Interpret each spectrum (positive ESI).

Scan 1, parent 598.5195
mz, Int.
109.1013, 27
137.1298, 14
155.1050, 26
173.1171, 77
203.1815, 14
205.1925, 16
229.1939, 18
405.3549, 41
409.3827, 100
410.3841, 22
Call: The ion is C39H68NO3+. Estimated probability 0.95. RT 1203 s.
Peaks:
  409.3827 C30H49+
  229.1939 C17H25+
  173.1171 C9H17O3+
  155.1050 C9H15O2+
  109.1013 C8H13+

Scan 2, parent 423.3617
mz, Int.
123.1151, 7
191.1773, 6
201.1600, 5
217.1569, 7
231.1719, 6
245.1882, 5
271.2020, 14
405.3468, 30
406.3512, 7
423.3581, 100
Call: The ion is C30H47O+. Estimated probability 0.99. RT 1191 s.
Peaks:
  423.3581 precursor
  405.3468 C30H45+ (H2O lost)
  271.2020 C19H27O+
  245.1882 C17H25O+
  231.1719 C16H23O+
  217.1569 C15H21O+
  123.1151 C9H15+

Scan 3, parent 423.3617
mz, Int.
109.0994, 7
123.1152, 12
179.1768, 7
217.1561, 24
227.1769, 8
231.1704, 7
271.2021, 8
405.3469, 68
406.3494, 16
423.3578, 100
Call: The ion is C30H47O+. Estimated probability 0.99. RT 1203 s.
Peaks:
  423.3578 precursor
  405.3469 C30H45+ (H2O lost)
  271.2021 C19H27O+
  227.1769 C17H23+
  217.1561 C15H21O+
  123.1152 C9H15+
  109.0994 C8H13+

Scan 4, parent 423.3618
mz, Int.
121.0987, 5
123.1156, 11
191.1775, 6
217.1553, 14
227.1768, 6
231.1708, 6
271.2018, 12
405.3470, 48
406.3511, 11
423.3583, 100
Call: The ion is C30H47O+. Estimated probability 0.99. RT 1197 s.
Peaks:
  423.3583 precursor
  405.3470 C30H45+ (H2O lost)
  227.1768 C17H23+
  123.1156 C9H15+

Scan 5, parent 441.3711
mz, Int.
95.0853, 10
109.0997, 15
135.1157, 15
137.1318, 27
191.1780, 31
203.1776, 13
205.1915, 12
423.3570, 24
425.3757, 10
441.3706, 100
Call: The ion is C30H49O2+. Class: Prenol lipids. Estimated probability 1.00. RT 1195 s.
Peaks:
  441.3706 precursor
  423.3570 C30H47O+ (H2O lost)
  135.1157 C10H15+
  109.0997 C8H13+
  95.0853 C7H11+

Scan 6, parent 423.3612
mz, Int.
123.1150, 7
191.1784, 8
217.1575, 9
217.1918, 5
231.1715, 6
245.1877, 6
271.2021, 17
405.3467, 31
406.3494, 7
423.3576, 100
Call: The ion is C30H47O+. Estimated probability 0.99. RT 1190 s.
Peaks:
  423.3576 precursor
  405.3467 C30H45+ (H2O lost)
  271.2021 C19H27O+
  245.1877 C17H25O+
  231.1715 C16H23O+
  217.1575 C15H21O+
  123.1150 C9H15+

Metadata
Organism: Euphorbia platyclada
Instrument: Maxis II q-TOF
Preparation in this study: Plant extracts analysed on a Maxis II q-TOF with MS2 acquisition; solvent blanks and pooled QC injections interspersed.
Study: Various plant parts
Keywords: Euphorbia, LC-MS
